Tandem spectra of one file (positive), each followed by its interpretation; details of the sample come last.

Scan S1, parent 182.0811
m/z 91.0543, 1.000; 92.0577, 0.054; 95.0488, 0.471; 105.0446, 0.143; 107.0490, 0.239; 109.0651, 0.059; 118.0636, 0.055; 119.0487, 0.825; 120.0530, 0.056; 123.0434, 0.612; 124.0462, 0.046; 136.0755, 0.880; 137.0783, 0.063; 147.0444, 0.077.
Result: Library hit: Tyrosine; C9H11NO3; [M+H]+; NC(Cc1ccc(O)cc1)C(=O)O. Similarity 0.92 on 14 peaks. Eluted at 0.4 min.
Assigned peaks: m/z 91.0543 C7H7+ benzyl/tropylium; m/z 95.0488 C6H7O+ (piece *c1ccc(O)cc1); m/z 107.0490 C7H7O+ hydroxybenzyl; m/z 109.0651 C7H9O+ (piece *Cc1ccc(O)cc1); m/z 119.0487 C8H7O+ (loss of CH5NO2); m/z 123.0434 C7H7O2+ (loss of C2H5NO); m/z 136.0755 C8H10NO+ tyrosine immonium; m/z 147.0444 C9H7O2+ (loss of H2O + NH3)

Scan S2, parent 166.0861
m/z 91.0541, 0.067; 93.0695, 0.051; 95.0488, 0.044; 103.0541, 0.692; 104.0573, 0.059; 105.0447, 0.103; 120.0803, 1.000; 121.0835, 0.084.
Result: [M+H]+, C9H11NO2, NC(Cc1ccccc1)C(=O)O, Phenylalanine [level 2]. Class: Organic acids and derivatives / Carboxylic acids and derivatives. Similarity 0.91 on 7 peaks. Eluted at 0.4 min.
Assigned peaks: m/z 91.0541 C7H7+ benzyl/tropylium; m/z 93.0695 C7H9+ (piece *Cc1ccccc1); m/z 95.0488 C6H7O+ (loss of C3H5NO); m/z 103.0541 C8H7+ (loss of CH5NO2); m/z 120.0803 C8H10N+ phenylalanine immonium

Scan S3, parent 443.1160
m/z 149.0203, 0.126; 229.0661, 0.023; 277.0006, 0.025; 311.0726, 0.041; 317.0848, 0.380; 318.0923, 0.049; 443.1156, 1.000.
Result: [M+Na]+ of C17H24O12; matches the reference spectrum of C1(OCC2OC(Oc3c(C)occc3=O)C(O)C(O)C2O)OCC(O)(CO)C1O. Isomers are not excluded. (Organooxygen compounds). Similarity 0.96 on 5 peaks. Eluted at 0.7 min.
Assigned peaks: m/z 149.0203 C6H6NaO3+; m/z 229.0661 C17H9O+; m/z 311.0726 C12H16NaO8+ (loss of C5H8O4); m/z 443.1156 C17H24NaO12+ (precursor)

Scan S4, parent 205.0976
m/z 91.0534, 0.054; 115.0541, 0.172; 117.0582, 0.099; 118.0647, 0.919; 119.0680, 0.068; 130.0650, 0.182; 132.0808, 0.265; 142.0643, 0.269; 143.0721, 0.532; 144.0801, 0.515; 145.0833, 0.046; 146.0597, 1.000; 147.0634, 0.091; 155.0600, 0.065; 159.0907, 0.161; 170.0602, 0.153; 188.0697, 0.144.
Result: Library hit: Tryptophan; C11H12N2O2; [M+H]+; NC(Cc1c[nH]c2ccccc12)C(=O)O. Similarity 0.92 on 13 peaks. Eluted at 0.8 min.
Assigned peaks: m/z 91.0534 C7H7+ (loss of C4H6N2O2); m/z 115.0541 C9H7+ (loss of C2H6N2O2); m/z 118.0647 C8H8N+ (piece *c1c[nH]c2ccccc12); m/z 130.0650 C9H8N+ indolylmethyl (quinolinium); m/z 132.0808 C9H10N+ (piece *Cc1c[nH]c2ccccc12); m/z 142.0643 C10H8N+ (loss of CH5NO2); m/z 143.0721 C10H9N+•; m/z 144.0801 C10H10N+ (loss of CH3NO2); m/z 146.0597 C9H8NO+ (loss of C2H5NO); m/z 159.0907 C10H11N2+ tryptophan immonium; m/z 170.0602 C11H8NO+ (loss of H2O + NH3); m/z 188.0697 C11H10NO2+ (loss of NH3)

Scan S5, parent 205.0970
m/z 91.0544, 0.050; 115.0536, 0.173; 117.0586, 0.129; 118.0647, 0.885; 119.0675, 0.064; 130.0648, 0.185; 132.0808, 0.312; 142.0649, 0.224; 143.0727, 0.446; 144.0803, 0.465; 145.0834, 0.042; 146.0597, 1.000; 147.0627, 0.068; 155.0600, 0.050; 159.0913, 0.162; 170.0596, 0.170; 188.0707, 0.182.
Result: Tryptophan, C11H12N2O2, [M+H]+, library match (level 2). SMILES NC(Cc1c[nH]c2ccccc12)C(=O)O. Belongs to Organoheterocyclic compounds / Indoles and derivatives. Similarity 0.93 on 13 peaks. Eluted at 0.8 min.
Assigned peaks: m/z 91.0544 C7H7+ (loss of C4H6N2O2); m/z 115.0536 C9H7+ (loss of C2H6N2O2); m/z 118.0647 C8H8N+ (piece *c1c[nH]c2ccccc12); m/z 130.0648 C9H8N+ indolylmethyl (quinolinium); m/z 132.0808 C9H10N+ (piece *Cc1c[nH]c2ccccc12); m/z 142.0649 C10H8N+ (loss of CH5NO2); m/z 143.0727 C10H9N+•; m/z 144.0803 C10H10N+ (loss of CH3NO2); m/z 146.0597 C9H8NO+ (loss of C2H5NO); m/z 159.0913 C10H11N2+ tryptophan immonium; m/z 170.0596 C11H8NO+ (loss of H2O + NH3); m/z 188.0707 C11H10NO2+ (loss of NH3)

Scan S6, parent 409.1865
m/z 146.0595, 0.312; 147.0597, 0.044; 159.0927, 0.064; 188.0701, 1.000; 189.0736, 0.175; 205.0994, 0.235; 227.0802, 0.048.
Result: The ion is C22H25N4O4+. Likely class: Indoles and derivatives. Eluted at 0.9 min.
Structure candidates for C11H12N2O2 [2M+H]+, most likely first: Tryptophan, NC(Cc1c[nH]c2ccccc12)C(=O)O: 0.30; something else: 0.70
Assigned peaks: m/z 146.0595 C9H8NO+; m/z 159.0927 C10H11N2+; m/z 188.0701 C11H10NO2+; m/z 227.0802 C13H11N2O2+ (loss of C9H14N2O2)

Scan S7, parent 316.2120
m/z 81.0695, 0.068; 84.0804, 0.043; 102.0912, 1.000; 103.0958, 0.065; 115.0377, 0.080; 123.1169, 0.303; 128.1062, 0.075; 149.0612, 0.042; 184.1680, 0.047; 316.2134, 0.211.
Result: C16H30NO5+; most likely C16H29NO5 as [M+H]+. No structure assigned. Eluted at 2.7 min.
Structure candidates for C16H29NO5 [M+H]+, most likely first: COC(=O)CCC(=O)OCCN1C(C)(C)CC(O)CC1(C)C: 0.11; CC1(C)CC(OC(=O)CCCC(=O)O)CC(C)(C)N1CCO (in silico): 0.03; COC(=O)CCC(=O)OC1CC(C)(C)N(CCO)C(C)(C)C1 (in silico): 0.03; something else: 0.83
Assigned peaks: m/z 81.0695 C6H9+; m/z 84.0804 C5H10N+; m/z 102.0912 C5H12NO+; m/z 123.1169 C9H15+ (loss of C7H15NO5); m/z 128.1062 C7H14NO+ (loss of C9H16O4); m/z 316.2134 C16H30NO5+ (precursor)

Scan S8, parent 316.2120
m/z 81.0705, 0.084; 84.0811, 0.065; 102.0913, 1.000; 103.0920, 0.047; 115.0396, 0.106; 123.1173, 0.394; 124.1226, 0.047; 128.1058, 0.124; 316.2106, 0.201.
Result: C16H30NO5+; most likely C16H29NO5 as [M+H]+. No structure assigned. Likely class: Fatty Acyls. Eluted at 2.7 min.
Structure candidates for C16H29NO5 [M+H]+, most likely first: COC(=O)CCC(=O)OCCN1C(C)(C)CC(O)CC1(C)C: 0.11; CC1(C)CC(OC(=O)CCCC(=O)O)CC(C)(C)N1CCO (in silico): 0.03; COC(=O)CCC(=O)OC1CC(C)(C)N(CCO)C(C)(C)C1 (in silico): 0.03; something else: 0.83
Assigned peaks: m/z 81.0705 C6H9+; m/z 84.0811 C5H10N+; m/z 102.0913 C5H12NO+; m/z 115.0396 C5H7O3+; m/z 123.1173 C9H15+ (loss of C7H15NO5); m/z 128.1058 C7H14NO+ (loss of C9H16O4); m/z 316.2106 C16H30NO5+ (precursor)

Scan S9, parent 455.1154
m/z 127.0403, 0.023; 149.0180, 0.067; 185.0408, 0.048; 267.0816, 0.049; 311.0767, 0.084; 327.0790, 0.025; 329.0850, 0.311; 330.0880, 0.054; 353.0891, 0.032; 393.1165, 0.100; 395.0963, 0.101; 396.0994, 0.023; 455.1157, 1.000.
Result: Putatively Licoagroside B (C18H24O12, [M+Na]+): Cc1occc(=O)c1OC1OC(COC(=O)CC(C)(O)CC(=O)O)C(O)C(O)C1O Stereochemistry is not determined. Compound class: Lipids and lipid-like molecules / Saccharolipids. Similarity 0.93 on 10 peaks. Eluted at 2.9 min.
Assigned peaks: m/z 185.0408 C6H10NaO5+; m/z 311.0767 C14H15O8+ (loss of C4H9NaO4); m/z 353.0891 C16H17O9+ (loss of C2H7NaO3); m/z 393.1165 C17H22NaO9+ (loss of CH2O3); m/z 455.1157 C18H24NaO12+ (precursor)

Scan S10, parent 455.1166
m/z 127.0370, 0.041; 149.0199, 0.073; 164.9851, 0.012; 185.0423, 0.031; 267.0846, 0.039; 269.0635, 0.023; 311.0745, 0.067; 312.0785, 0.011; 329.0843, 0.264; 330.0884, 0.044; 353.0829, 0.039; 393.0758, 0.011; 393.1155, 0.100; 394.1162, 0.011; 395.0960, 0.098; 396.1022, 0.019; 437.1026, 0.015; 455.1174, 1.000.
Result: Level 2: Licoagroside B | C18H24O12 | [M+Na]+ | Cc1occc(=O)c1OC1OC(COC(=O)CC(C)(O)CC(=O)O)C(O)C(O)C1O Regioisomers cannot be ruled out by MS2. (Saccharolipids). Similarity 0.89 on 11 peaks. Eluted at 2.9 min.
Assigned peaks: m/z 127.0370 C4H8NaO3+; m/z 149.0199 C6H6NaO3+; m/z 185.0423 C6H10NaO5+; m/z 353.0829 C14H18NaO9+ (loss of C4H6O3); m/z 393.1155 C17H22NaO9+ (loss of CH2O3); m/z 455.1174 C18H24NaO12+ (precursor)

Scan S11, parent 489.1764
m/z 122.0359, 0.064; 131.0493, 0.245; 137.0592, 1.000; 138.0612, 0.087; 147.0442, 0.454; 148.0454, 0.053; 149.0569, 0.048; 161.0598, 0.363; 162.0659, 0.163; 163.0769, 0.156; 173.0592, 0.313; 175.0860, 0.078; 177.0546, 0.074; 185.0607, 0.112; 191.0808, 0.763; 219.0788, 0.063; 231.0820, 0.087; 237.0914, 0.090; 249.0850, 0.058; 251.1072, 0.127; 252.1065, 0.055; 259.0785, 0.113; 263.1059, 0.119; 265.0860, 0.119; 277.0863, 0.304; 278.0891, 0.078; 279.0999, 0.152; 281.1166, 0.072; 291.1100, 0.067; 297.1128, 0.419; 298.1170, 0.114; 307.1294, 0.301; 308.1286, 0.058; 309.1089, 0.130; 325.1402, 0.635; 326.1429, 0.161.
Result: The ion is C25H29O10+. Eluted at 3.2 min.
Assigned peaks: m/z 131.0493 C9H7O+; m/z 137.0592 C8H9O2+; m/z 147.0442 C9H7O2+; m/z 161.0598 C10H9O2+; m/z 173.0592 C11H9O2+; m/z 177.0546 C10H9O3+; m/z 185.0607 C12H9O2+; m/z 219.0788 C16H11O+; m/z 231.0820 C17H11O+; m/z 237.0914 C16H13O2+; m/z 251.1072 C17H15O2+; m/z 263.1059 C18H15O2+; m/z 265.0860 C17H13O3+; m/z 277.0863 C18H13O3+; m/z 279.0999 C18H15O3+; m/z 281.1166 C18H17O3+; m/z 297.1128 C18H17O4+ (loss of C7H12O6)

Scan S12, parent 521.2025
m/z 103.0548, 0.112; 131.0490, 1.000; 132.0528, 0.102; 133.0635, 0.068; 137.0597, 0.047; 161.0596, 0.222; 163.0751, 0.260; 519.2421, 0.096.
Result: The ion is C26H33O11+. Eluted at 3.3 min.
Assigned peaks: m/z 103.0548 C8H7+; m/z 131.0490 C9H7O+; m/z 133.0635 C9H9O+; m/z 137.0597 C8H9O2+; m/z 161.0596 C10H9O2+; m/z 163.0751 C10H11O2+

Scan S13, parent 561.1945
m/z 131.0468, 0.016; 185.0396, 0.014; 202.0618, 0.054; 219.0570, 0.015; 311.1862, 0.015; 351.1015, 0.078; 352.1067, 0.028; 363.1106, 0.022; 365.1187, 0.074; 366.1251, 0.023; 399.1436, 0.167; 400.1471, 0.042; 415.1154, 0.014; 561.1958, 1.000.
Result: C26H34NaO12+; most likely C26H34O12 as [M+Na]+. No structure assigned. Likely class: Lignan glycosides. Eluted at 3.3 min.
Structure candidates for C26H34O12 [M+Na]+, most likely first: Citrusin A, COc1cc(C=CCO)ccc1OC(CO)C(O)c1ccc(OC2OC(CO)C(O)C(O)C2O)c(OC)c1: 0.45; COc1cc(C(O)C(COC2OC(CO)C(O)C(O)C2O)Oc2ccc(C=CCO)cc2OC)ccc1O: 0.04; COc1ccc(C=CCO)cc1OC(CO)C(O)c1ccc(OC2OC(CO)C(O)C(O)C2O)c(OC)c1: 0.03; something else: 0.48
Assigned peaks: m/z 131.0468 C7H8NaO+; m/z 202.0618 C12H10O3+•; m/z 311.1862 C17H27O5+; m/z 365.1187 C16H22NaO8+ (loss of C10H12O4); m/z 561.1958 C26H34NaO12+ (precursor)

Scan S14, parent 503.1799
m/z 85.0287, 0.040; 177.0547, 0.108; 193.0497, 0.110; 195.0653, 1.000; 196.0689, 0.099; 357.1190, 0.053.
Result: C22H31O13+; most likely C22H30O13 as [M+H]+. No structure assigned. Eluted at 3.3 min.
Structure candidates for C22H30O13 [M+H]+, most likely first: C=CC1C2=CCOC(=O)C2=COC1OC1OC(COC2OC(C)C(O)C(O)C2O)C(O)C(O)C1O (in silico): 0.20; Clemomandshuricoside B, COc1cc(C=CC(=O)OC2OC(COC3OC(C)C(O)C(O)C3O)C(O)C(O)C2O)ccc1O: 0.05; something else: 0.75
Assigned peaks: m/z 85.0287 C4H5O2+; m/z 177.0547 C10H9O3+; m/z 193.0497 C10H9O4+; m/z 195.0653 C10H11O4+; m/z 357.1190 C16H21O9+ (loss of C6H10O4)

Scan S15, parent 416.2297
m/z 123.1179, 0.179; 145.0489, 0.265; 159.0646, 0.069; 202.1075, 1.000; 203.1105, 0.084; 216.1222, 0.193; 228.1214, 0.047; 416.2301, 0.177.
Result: C20H34NO8+; most likely C20H33NO8 as [M+H]+. No structure assigned. Eluted at 3.5 min.
Structure candidates for C20H33NO8 [M+H]+, most likely first: COC(=O)CCC(=O)OC1CC(C)(C)N(CCOC(=O)CCC(=O)O)C(C)(C)C1 (in silico): 0.21; something else: 0.79
Assigned peaks: m/z 145.0489 C6H9O4+; m/z 159.0646 C7H11O4+; m/z 202.1075 C9H16NO4+; m/z 216.1222 C10H18NO4+; m/z 228.1214 C11H18NO4+ (loss of C9H16O4); m/z 416.2301 C20H34NO8+ (precursor)

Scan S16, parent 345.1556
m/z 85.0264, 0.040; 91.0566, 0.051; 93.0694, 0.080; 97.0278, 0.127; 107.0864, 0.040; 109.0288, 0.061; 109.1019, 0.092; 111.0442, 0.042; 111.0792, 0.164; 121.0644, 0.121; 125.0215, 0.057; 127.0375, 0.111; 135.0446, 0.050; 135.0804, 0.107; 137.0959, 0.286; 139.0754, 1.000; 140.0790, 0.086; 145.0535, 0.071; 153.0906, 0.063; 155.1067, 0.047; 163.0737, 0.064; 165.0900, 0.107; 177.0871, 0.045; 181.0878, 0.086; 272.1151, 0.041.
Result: The ion is C16H25O8+. Eluted at 3.5 min.
Assigned peaks: m/z 93.0694 C7H9+; m/z 97.0278 C5H5O2+; m/z 107.0864 C8H11+; m/z 109.0288 C6H5O2+; m/z 109.1019 C8H13+; m/z 111.0442 C6H7O2+; m/z 121.0644 C8H9O+; m/z 135.0446 C8H7O2+; m/z 135.0804 C9H11O+; m/z 137.0959 C9H13O+; m/z 139.0754 C8H11O2+; m/z 153.0906 C9H13O2+ (loss of C7H12O6); m/z 155.1067 C9H15O2+ (loss of C7H10O6); m/z 165.0900 C10H13O2+ (loss of C6H12O6)

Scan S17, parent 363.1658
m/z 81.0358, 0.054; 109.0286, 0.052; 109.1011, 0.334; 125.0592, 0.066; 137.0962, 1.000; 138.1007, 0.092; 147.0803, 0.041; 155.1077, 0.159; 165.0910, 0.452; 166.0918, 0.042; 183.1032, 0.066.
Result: The ion is C16H27O9+. Eluted at 3.5 min.
Assigned peaks: m/z 109.0286 C6H5O2+; m/z 109.1011 C8H13+; m/z 125.0592 C7H9O2+; m/z 137.0962 C9H13O+; m/z 147.0803 C10H11O+; m/z 155.1077 C9H15O2+; m/z 165.0910 C10H13O2+ (loss of C6H14O7)

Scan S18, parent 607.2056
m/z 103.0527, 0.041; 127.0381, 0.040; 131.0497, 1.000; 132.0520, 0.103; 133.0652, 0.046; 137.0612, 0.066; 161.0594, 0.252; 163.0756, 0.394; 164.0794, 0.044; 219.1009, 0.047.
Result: The ion is C29H35O14+. Eluted at 3.6 min.
Assigned peaks: m/z 127.0381 C6H7O3+; m/z 131.0497 C9H7O+; m/z 133.0652 C9H9O+; m/z 161.0594 C10H9O2+; m/z 163.0756 C10H11O2+; m/z 219.1009 C13H15O3+

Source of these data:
Source given for the study: food metagenome
Mass spectrometer: maXis
Material: beverage
Extract: ethanol-water
Method: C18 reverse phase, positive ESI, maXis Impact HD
Data set: GFOP - Food - Plate1-26;28
